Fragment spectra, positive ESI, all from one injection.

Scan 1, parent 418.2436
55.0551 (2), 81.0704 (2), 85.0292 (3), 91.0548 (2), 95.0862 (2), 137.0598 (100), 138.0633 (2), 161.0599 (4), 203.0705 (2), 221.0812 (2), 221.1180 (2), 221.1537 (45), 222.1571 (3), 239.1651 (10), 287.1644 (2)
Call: C20H36NO8+; most likely C20H32O8 as [M+NH4]+. No structure assigned. (p = 0.98). Energy setting: 27.5.
Fragment ions: 137.0598 = C8H9O2+ | 221.1537 = C14H21O2+ | 239.1651 = C14H23O3+

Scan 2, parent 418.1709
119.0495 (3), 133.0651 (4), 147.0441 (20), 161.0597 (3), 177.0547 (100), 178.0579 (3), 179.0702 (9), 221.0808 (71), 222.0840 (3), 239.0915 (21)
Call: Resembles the [M+NH4]+ spectrum of 5-Benzofuranpropanoic acid, 4-(beta-D-glucopyranosyloxy)-6-methoxy- (COc1cc2occc2c(OC2OC(CO)C(O)C(O)C2O)c1CCC(=O)O, m/z 416.1551); the precursor differs by +H2. Formula C18H24O10, [M+NH4]+. The scaffold is a hypothesis. Energy setting: 27.5.
Fragment ions: 133.0651 = C9H9O+ | 147.0441 = C9H7O2+ | 161.0597 = C10H9O2+ | 177.0547 = C10H9O3+ | 179.0702 = C10H11O3+ | 221.0808 = C12H13O4+ | 239.0915 = C12H15O5+

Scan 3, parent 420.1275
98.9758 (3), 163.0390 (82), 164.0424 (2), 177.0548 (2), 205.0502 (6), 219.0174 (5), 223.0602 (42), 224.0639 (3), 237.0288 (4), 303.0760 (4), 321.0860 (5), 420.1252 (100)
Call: Not annotated. Energy setting: 27.5.

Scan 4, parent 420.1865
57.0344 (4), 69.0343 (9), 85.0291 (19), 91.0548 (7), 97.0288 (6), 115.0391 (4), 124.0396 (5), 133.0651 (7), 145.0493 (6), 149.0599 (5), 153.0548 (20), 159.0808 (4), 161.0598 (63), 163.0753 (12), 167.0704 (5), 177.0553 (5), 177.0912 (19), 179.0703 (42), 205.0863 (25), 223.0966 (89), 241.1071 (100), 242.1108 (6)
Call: C18H30NO10+; most likely C18H26O10 as [M+NH4]+. No structure assigned. (p = 0.97). Energy setting: 27.5.
Fragment ions: 57.0344 = C3H5O+ | 69.0343 = C4H5O+ | 85.0291 = C4H5O2+ | 91.0548 = C7H7+ | 97.0288 = C5H5O2+ | 115.0391 = C5H7O3+ | 133.0651 = C9H9O+ | 145.0493 = C6H9O4+ | 149.0599 = C9H9O2+ | 153.0548 = C8H9O3+ | 159.0808 = C11H11O+ | 161.0598 = C10H9O2+ | 163.0753 = C10H11O2+ | 167.0704 = C9H11O3+ | 177.0553 = C10H9O3+ | 177.0912 = C11H13O2+ | 179.0703 = C10H11O3+ | 205.0863 = C12H13O3+ | 223.0966 = C12H15O4+ | 241.1071 = C12H17O5+

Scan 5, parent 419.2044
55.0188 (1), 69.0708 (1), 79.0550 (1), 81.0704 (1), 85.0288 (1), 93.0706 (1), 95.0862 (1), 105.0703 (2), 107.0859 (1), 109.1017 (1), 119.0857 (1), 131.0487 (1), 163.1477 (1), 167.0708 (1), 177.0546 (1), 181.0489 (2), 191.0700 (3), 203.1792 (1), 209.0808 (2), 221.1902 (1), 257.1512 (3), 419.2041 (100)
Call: C21H32NaO7+; most likely C21H32O7 as [M+Na]+. No structure assigned. (p = 0.93). Energy setting: 27.5.
Fragment ions: 55.0188 = C3H3O+ | 69.0708 = C5H9+ | 79.0550 = C6H7+ | 81.0704 = C6H9+ | 85.0288 = C4H5O2+ | 93.0706 = C7H9+ | 95.0862 = C7H11+ | 105.0703 = C8H9+ | 107.0859 = C8H11+ | 109.1017 = C8H13+ | 119.0857 = C9H11+ | 131.0487 = C9H7O+ | 163.1477 = C12H19+ | 167.0708 = C9H11O3+ | 177.0546 = C10H9O3+ | 181.0489 = C9H9O4+ | 191.0700 = C11H11O3+ | 203.1792 = C15H23+ | 209.0808 = C11H13O4+ | 221.1902 = C15H25O+ | 257.1512 = C15H22NaO2+ | 419.2041 = precursor

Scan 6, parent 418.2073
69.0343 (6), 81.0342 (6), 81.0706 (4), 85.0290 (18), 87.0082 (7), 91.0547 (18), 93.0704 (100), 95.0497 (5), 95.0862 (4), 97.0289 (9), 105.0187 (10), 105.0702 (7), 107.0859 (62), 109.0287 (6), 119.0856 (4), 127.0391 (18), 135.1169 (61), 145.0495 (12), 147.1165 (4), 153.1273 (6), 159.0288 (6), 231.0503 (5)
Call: C19H32NO9+; most likely C19H28O9 as [M+NH4]+. No structure assigned. Class: Prenol lipids. (p = 0.98). Energy setting: 27.5.
Fragment ions: 69.0343 = C4H5O+ | 81.0342 = C5H5O+ | 81.0706 = C6H9+ | 85.0290 = C4H5O2+ | 87.0082 = C3H3O3+ | 91.0547 = C7H7+ | 93.0704 = C7H9+ | 95.0497 = C6H7O+ | 97.0289 = C5H5O2+ | 105.0187 = C3H5O4+ | 105.0702 = C8H9+ | 107.0859 = C8H11+ | 109.0287 = C6H5O2+ | 127.0391 = C6H7O3+ | 135.1169 = C10H15+ | 145.0495 = C6H9O4+ | 147.1165 = C11H15+ | 153.1273 = C10H17O+ | 159.0288 = C6H7O5+ | 231.0503 = C9H11O7+

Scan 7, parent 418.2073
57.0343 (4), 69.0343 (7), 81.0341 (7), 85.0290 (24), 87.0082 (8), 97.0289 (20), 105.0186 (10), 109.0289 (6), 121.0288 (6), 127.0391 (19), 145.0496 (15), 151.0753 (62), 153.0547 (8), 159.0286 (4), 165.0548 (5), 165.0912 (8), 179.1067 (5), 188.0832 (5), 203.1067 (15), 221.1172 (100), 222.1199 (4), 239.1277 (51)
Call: C19H32NO9+; most likely C19H28O9 as [M+NH4]+. No structure assigned. (p = 0.99). Energy setting: 27.5.
Fragment ions: 57.0343 = C3H5O+ | 69.0343 = C4H5O+ | 81.0341 = C5H5O+ | 85.0290 = C4H5O2+ | 87.0082 = C3H3O3+ | 97.0289 = C5H5O2+ | 105.0186 = C3H5O4+ | 109.0289 = C6H5O2+ | 121.0288 = C7H5O2+ | 127.0391 = C6H7O3+ | 145.0496 = C6H9O4+ | 151.0753 = C9H11O2+ | 153.0547 = C8H9O3+ | 159.0286 = C6H7O5+ | 165.0548 = C9H9O3+ | 165.0912 = C10H13O2+ | 179.1067 = C11H15O2+ | 203.1067 = C13H15O2+ | 221.1172 = C13H17O3+ | 239.1277 = C13H19O4+

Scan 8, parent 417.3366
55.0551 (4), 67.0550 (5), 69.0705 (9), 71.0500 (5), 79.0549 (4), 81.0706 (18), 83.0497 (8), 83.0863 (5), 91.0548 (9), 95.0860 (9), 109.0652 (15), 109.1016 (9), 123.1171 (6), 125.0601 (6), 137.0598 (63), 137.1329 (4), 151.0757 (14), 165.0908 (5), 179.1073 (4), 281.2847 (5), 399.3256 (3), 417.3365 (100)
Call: The ion is C27H45O3+. (p = 0.99). Energy setting: 27.5.
Fragment ions: 55.0551 = C4H7+ | 67.0550 = C5H7+ | 69.0705 = C5H9+ | 71.0500 = C4H7O+ | 79.0549 = C6H7+ | 81.0706 = C6H9+ | 83.0497 = C5H7O+ | 83.0863 = C6H11+ | 91.0548 = C7H7+ | 95.0860 = C7H11+ | 109.0652 = C7H9O+ | 109.1016 = C8H13+ | 123.1171 = C9H15+ | 125.0601 = C7H9O2+ | 137.0598 = C8H9O2+ | 137.1329 = C10H17+ | 151.0757 = C9H11O2+ | 165.0908 = C10H13O2+ | 179.1073 = C11H15O2+ | 281.2847 = C19H37O+ | 399.3256 = C27H43O2+ | 417.3365 = precursor

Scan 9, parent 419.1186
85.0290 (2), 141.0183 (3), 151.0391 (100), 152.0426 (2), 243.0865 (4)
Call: C17H23O12+; most likely C17H22O12 as [M+H]+. No structure assigned. (p = 0.98). Energy setting: 27.5.
Fragment ions: 151.0391 = C8H7O3+

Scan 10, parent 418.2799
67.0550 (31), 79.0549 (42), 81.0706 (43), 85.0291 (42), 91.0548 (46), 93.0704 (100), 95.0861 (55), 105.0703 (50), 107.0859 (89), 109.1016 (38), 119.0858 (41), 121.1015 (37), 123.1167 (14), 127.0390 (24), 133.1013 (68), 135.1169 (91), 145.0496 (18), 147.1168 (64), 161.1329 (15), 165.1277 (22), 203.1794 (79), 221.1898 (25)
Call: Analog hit: 2-[(2E)-4-hydroxy-3,7-dimethylocta-2,6-dienoxy]-6-(hydroxymethyl)oxane-3,4,5-triol | CC(C)=CCC(O)C(C)=CCOC1OC(CO)C(O)C(O)C1O | [M+NH4]+ | delta +68.0626 | +C5H8. Ion C21H40NO7+, neutral C21H36O7. The scaffold is a hypothesis. Energy setting: 27.5.
Fragment ions: 67.0550 = C5H7+ | 79.0549 = C6H7+ | 81.0706 = C6H9+ | 85.0291 = C4H5O2+ | 91.0548 = C7H7+ | 93.0704 = C7H9+ | 95.0861 = C7H11+ | 105.0703 = C8H9+ | 107.0859 = C8H11+ | 109.1016 = C8H13+ | 119.0858 = C9H11+ | 121.1015 = C9H13+ | 123.1167 = C9H15+ | 127.0390 = C6H7O3+ | 133.1013 = C10H13+ | 135.1169 = C10H15+ | 145.0496 = C6H9O4+ | 147.1168 = C11H15+ | 161.1329 = C12H17+ | 165.1277 = C11H17O+ | 203.1794 = C15H23+ | 221.1898 = C15H25O+

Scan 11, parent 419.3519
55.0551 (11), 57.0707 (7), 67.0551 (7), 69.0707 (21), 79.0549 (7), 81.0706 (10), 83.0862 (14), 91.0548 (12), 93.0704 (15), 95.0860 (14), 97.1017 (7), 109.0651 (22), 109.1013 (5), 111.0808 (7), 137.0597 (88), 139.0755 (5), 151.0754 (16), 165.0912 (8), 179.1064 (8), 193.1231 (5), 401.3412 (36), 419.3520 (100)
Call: The ion is C27H47O3+. Class: Prenol lipids. (p = 1.00). Energy setting: 27.5.
Fragment ions: 55.0551 = C4H7+ | 57.0707 = C4H9+ | 67.0551 = C5H7+ | 69.0707 = C5H9+ | 79.0549 = C6H7+ | 81.0706 = C6H9+ | 83.0862 = C6H11+ | 91.0548 = C7H7+ | 93.0704 = C7H9+ | 95.0860 = C7H11+ | 97.1017 = C7H13+ | 109.0651 = C7H9O+ | 109.1013 = C8H13+ | 111.0808 = C7H11O+ | 137.0597 = C8H9O2+ | 139.0755 = C8H11O2+ | 151.0754 = C9H11O2+ | 165.0912 = C10H13O2+ | 179.1064 = C11H15O2+ | 193.1231 = C12H17O2+ | 401.3412 = C27H45O2+ | 419.3520 = precursor

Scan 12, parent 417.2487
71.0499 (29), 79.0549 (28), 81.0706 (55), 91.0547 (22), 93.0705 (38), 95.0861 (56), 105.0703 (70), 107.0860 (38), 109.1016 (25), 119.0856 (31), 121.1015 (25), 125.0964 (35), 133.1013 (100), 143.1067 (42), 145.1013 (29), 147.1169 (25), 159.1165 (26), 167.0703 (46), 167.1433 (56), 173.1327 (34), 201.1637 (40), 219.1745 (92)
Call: C21H37O8+; most likely C21H36O8 as [M+H]+. No structure assigned. (p = 0.80). Energy setting: 27.5.
Fragment ions: 71.0499 = C4H7O+ | 79.0549 = C6H7+ | 81.0706 = C6H9+ | 91.0547 = C7H7+ | 93.0705 = C7H9+ | 95.0861 = C7H11+ | 105.0703 = C8H9+ | 107.0860 = C8H11+ | 109.1016 = C8H13+ | 119.0856 = C9H11+ | 121.1015 = C9H13+ | 125.0964 = C8H13O+ | 133.1013 = C10H13+ | 143.1067 = C8H15O2+ | 145.1013 = C11H13+ | 147.1169 = C11H15+ | 159.1165 = C12H15+ | 167.0703 = C9H11O3+ | 167.1433 = C11H19O+ | 173.1327 = C13H17+ | 201.1637 = C15H21+ | 219.1745 = C15H23O+

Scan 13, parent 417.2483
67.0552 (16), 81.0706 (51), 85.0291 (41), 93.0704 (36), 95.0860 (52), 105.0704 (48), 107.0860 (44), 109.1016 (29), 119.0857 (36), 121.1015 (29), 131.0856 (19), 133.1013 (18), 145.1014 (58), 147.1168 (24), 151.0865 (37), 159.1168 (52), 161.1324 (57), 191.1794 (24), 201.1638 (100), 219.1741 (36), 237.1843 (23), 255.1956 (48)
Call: C21H37O8+; most likely C21H36O8 as [M+H]+. No structure assigned. (p = 0.89). Energy setting: 27.5.
Fragment ions: 67.0552 = C5H7+ | 81.0706 = C6H9+ | 85.0291 = C4H5O2+ | 93.0704 = C7H9+ | 95.0860 = C7H11+ | 105.0704 = C8H9+ | 107.0860 = C8H11+ | 109.1016 = C8H13+ | 119.0857 = C9H11+ | 121.1015 = C9H13+ | 131.0856 = C10H11+ | 133.1013 = C10H13+ | 145.1014 = C11H13+ | 147.1168 = C11H15+ | 159.1168 = C12H15+ | 161.1324 = C12H17+ | 191.1794 = C14H23+ | 201.1638 = C15H21+ | 219.1741 = C15H23O+ | 237.1843 = C15H25O2+ | 255.1956 = C15H27O3+

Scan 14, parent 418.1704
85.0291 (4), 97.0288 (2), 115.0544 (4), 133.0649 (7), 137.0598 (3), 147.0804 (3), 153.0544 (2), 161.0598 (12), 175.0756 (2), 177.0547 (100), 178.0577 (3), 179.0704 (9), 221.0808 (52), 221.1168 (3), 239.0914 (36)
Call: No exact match. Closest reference: 5-Benzofuranpropanoic acid, 4-(beta-D-glucopyranosyloxy)-6-methoxy-, COc1cc2occc2c(OC2OC(CO)C(O)C(O)C2O)c1CCC(=O)O ([M+NH4]+ 416.1551), shifted by +2.0157 (+H2). Likely C18H24O10, observed as [M+NH4]+. Treat the relationship as a lead only. Energy setting: 27.5.
Fragment ions: 85.0291 = C4H5O2+ | 97.0288 = C5H5O2+ | 133.0649 = C9H9O+ | 161.0598 = C10H9O2+ | 177.0547 = C10H9O3+ | 179.0704 = C10H11O3+ | 221.0808 = C12H13O4+ | 239.0914 = C12H15O5+

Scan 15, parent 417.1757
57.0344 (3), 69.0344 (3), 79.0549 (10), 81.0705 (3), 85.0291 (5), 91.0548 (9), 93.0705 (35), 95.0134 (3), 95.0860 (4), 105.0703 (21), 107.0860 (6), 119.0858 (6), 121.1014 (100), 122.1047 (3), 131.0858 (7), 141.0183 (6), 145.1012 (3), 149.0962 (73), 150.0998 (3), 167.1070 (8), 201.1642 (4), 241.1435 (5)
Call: The ion is C19H29O10+. (p = 1.00). Energy setting: 27.5.
Fragment ions: 79.0549 = C6H7+ | 85.0291 = C4H5O2+ | 91.0548 = C7H7+ | 93.0705 = C7H9+ | 105.0703 = C8H9+ | 107.0860 = C8H11+ | 119.0858 = C9H11+ | 121.1014 = C9H13+ | 131.0858 = C10H11+ | 141.0183 = C6H5O4+ | 149.0962 = C10H13O+ | 167.1070 = C10H15O2+ | 201.1642 = C15H21+ | 241.1435 = C13H21O4+

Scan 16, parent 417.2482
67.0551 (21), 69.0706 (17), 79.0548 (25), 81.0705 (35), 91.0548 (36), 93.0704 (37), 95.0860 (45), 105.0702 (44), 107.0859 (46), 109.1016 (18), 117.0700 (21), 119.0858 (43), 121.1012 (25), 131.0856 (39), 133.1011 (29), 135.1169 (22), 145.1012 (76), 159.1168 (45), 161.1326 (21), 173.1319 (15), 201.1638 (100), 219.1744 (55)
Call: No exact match. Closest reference: Dictamnoside D, CC(C)(O)C1CCC2(CO)C(O)CCC(C)(O)C2C1OC1OC(CO)C(O)C(O)C1O ([M+H-H2O]+ 433.2432), shifted by -15.9949 (-O). That gives C21H37O8+. Treat the relationship as a lead only. Energy setting: 27.5.
Fragment ions: 67.0551 = C5H7+ | 79.0548 = C6H7+ | 81.0705 = C6H9+ | 91.0548 = C7H7+ | 93.0704 = C7H9+ | 95.0860 = C7H11+ | 105.0702 = C8H9+ | 107.0859 = C8H11+ | 109.1016 = C8H13+ | 117.0700 = C9H9+ | 119.0858 = C9H11+ | 121.1012 = C9H13+ | 131.0856 = C10H11+ | 133.1011 = C10H13+ | 135.1169 = C10H15+ | 145.1012 = C11H13+ | 159.1168 = C12H15+ | 161.1326 = C12H17+ | 173.1319 = C13H17+ | 201.1638 = C15H21+ | 219.1744 = C15H23O+

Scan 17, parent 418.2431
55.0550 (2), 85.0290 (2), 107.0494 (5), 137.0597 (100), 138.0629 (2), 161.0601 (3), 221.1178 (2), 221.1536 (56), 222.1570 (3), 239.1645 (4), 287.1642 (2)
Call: C20H36NO8+; most likely C20H32O8 as [M+NH4]+. No structure assigned. (p = 0.98). Energy setting: 27.5.
Fragment ions: 107.0494 = C7H7O+ | 137.0597 = C8H9O2+ | 221.1536 = C14H21O2+

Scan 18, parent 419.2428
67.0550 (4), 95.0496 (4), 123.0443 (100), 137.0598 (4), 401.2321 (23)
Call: The ion is C24H35O6+. (p = 0.99). Energy setting: 27.5.
Fragment ions: 123.0443 = C7H7O2+ | 401.2321 = C24H33O5+

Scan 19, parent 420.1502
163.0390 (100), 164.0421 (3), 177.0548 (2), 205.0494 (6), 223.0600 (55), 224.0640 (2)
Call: C17H26NO11+; most likely C17H22O11 as [M+NH4]+. No structure assigned. (p = 0.99). Energy setting: 27.5.
Fragment ions: 163.0390 = C9H7O3+ | 205.0494 = C11H9O4+ | 223.0600 = C11H11O5+
Ranked candidates for C17H22O11 [M+NH4]+: 10-methylixoside, COC(=O)C1=CCC2C(C(=O)O)=COC(OC3OC(CO)C(O)C(O)C3O)C12 (0.29) | other (0.71)

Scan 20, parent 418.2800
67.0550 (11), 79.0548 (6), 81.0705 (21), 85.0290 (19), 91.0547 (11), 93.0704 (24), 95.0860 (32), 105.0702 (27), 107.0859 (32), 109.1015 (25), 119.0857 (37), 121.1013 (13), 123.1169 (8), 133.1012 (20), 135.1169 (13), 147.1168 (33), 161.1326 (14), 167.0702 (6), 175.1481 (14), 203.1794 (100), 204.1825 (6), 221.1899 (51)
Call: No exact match. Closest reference: 2-[(2E)-4-hydroxy-3,7-dimethylocta-2,6-dienoxy]-6-(hydroxymethyl)oxane-3,4,5-triol, CC(C)=CCC(O)C(C)=CCOC1OC(CO)C(O)C(O)C1O ([M+NH4]+ 350.2173), shifted by +68.0626 (+C5H8). Ion C21H40NO7+, neutral C21H36O7. The link is tentative. Energy setting: 27.5.
Fragment ions: 67.0550 = C5H7+ | 79.0548 = C6H7+ | 81.0705 = C6H9+ | 85.0290 = C4H5O2+ | 91.0547 = C7H7+ | 93.0704 = C7H9+ | 95.0860 = C7H11+ | 105.0702 = C8H9+ | 107.0859 = C8H11+ | 109.1015 = C8H13+ | 119.0857 = C9H11+ | 121.1013 = C9H13+ | 123.1169 = C9H15+ | 133.1012 = C10H13+ | 135.1169 = C10H15+ | 147.1168 = C11H15+ | 161.1326 = C12H17+ | 175.1481 = C13H19+ | 203.1794 = C15H23+ | 221.1899 = C15H25O+

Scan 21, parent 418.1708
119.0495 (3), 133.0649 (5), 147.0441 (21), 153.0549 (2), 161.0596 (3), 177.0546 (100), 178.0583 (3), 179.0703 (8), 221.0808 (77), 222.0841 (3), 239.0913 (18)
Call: C18H28NO10+; most likely C18H24O10 as [M+NH4]+. No structure assigned. Class: Organooxygen compounds. (p = 0.99). Energy setting: 27.5.
Fragment ions: 133.0649 = C9H9O+ | 147.0441 = C9H7O2+ | 177.0546 = C10H9O3+ | 179.0703 = C10H11O3+ | 221.0808 = C12H13O4+ | 239.0913 = C12H15O5+

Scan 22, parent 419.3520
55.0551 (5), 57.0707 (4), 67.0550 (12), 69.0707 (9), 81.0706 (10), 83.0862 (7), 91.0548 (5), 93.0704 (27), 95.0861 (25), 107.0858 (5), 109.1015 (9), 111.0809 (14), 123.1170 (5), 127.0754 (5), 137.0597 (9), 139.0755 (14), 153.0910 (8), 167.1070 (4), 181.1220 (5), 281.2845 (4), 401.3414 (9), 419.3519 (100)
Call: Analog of Cholestan-3-One (CC(C)CCCC(C)C1CCC2C3CCC4CC(=O)CCC4(C)C3CCC12C); mass difference +31.9898, +O2. Formula C27H46O3, [M+H]+. The scaffold is a hypothesis. Energy setting: 27.5.
Fragment ions: 55.0551 = C4H7+ | 57.0707 = C4H9+ | 67.0550 = C5H7+ | 69.0707 = C5H9+ | 81.0706 = C6H9+ | 83.0862 = C6H11+ | 91.0548 = C7H7+ | 93.0704 = C7H9+ | 95.0861 = C7H11+ | 107.0858 = C8H11+ | 109.1015 = C8H13+ | 123.1170 = C9H15+ | 127.0754 = C7H11O2+ | 137.0597 = C8H9O2+ | 139.0755 = C8H11O2+ | 153.0910 = C9H13O2+ | 167.1070 = C10H15O2+ | 181.1220 = C11H17O2+ | 419.3519 = precursor

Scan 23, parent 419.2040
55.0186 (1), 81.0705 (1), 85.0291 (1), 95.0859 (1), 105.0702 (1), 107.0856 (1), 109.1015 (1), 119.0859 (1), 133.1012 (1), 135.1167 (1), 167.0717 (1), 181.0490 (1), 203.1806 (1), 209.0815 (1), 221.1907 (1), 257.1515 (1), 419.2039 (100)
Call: C21H32NaO7+; most likely C21H32O7 as [M+Na]+. No structure assigned. (p = 0.97). Energy setting: 27.5.
Fragment ions: 55.0186 = C3H3O+ | 81.0705 = C6H9+ | 85.0291 = C4H5O2+ | 95.0859 = C7H11+ | 105.0702 = C8H9+ | 107.0856 = C8H11+ | 109.1015 = C8H13+ | 119.0859 = C9H11+ | 133.1012 = C10H13+ | 135.1167 = C10H15+ | 181.0490 = C9H9O4+ | 209.0815 = C11H13O4+ | 221.1907 = C15H25O+ | 257.1515 = C15H22NaO2+ | 419.2039 = precursor

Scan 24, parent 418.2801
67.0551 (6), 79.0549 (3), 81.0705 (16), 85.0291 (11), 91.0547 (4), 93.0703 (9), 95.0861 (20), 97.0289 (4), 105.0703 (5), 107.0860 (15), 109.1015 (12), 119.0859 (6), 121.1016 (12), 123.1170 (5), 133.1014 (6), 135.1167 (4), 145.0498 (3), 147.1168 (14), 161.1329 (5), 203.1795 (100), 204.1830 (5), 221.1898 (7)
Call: C21H40NO7+; most likely C21H36O7 as [M+NH4]+. No structure assigned. (p = 0.97). Energy setting: 27.5.
Fragment ions: 67.0551 = C5H7+ | 81.0705 = C6H9+ | 85.0291 = C4H5O2+ | 93.0703 = C7H9+ | 95.0861 = C7H11+ | 97.0289 = C5H5O2+ | 105.0703 = C8H9+ | 107.0860 = C8H11+ | 109.1015 = C8H13+ | 119.0859 = C9H11+ | 121.1016 = C9H13+ | 123.1170 = C9H15+ | 133.1014 = C10H13+ | 147.1168 = C11H15+ | 161.1329 = C12H17+ | 203.1795 = C15H23+ | 221.1898 = C15H25O+

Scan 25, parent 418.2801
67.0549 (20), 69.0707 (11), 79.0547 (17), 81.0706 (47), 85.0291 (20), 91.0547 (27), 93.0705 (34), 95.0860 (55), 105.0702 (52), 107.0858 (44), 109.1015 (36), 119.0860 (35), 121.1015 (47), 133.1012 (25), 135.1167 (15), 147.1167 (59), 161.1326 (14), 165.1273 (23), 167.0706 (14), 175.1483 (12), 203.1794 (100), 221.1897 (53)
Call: The ion is C21H40NO7+. (p = 0.99). Energy setting: 27.5.
Fragment ions: 67.0549 = C5H7+ | 69.0707 = C5H9+ | 79.0547 = C6H7+ | 81.0706 = C6H9+ | 85.0291 = C4H5O2+ | 91.0547 = C7H7+ | 93.0705 = C7H9+ | 95.0860 = C7H11+ | 105.0702 = C8H9+ | 107.0858 = C8H11+ | 109.1015 = C8H13+ | 119.0860 = C9H11+ | 121.1015 = C9H13+ | 133.1012 = C10H13+ | 135.1167 = C10H15+ | 147.1167 = C11H15+ | 161.1326 = C12H17+ | 165.1273 = C11H17O+ | 167.0706 = C9H11O3+ | 175.1483 = C13H19+ | 203.1794 = C15H23+ | 221.1897 = C15H25O+

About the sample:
Study organism: Ardisia japonica
MS platform: Q Exactive
Dataset: Reference metabolome of Ardisia japonica, several tissues, redundant spectra removed
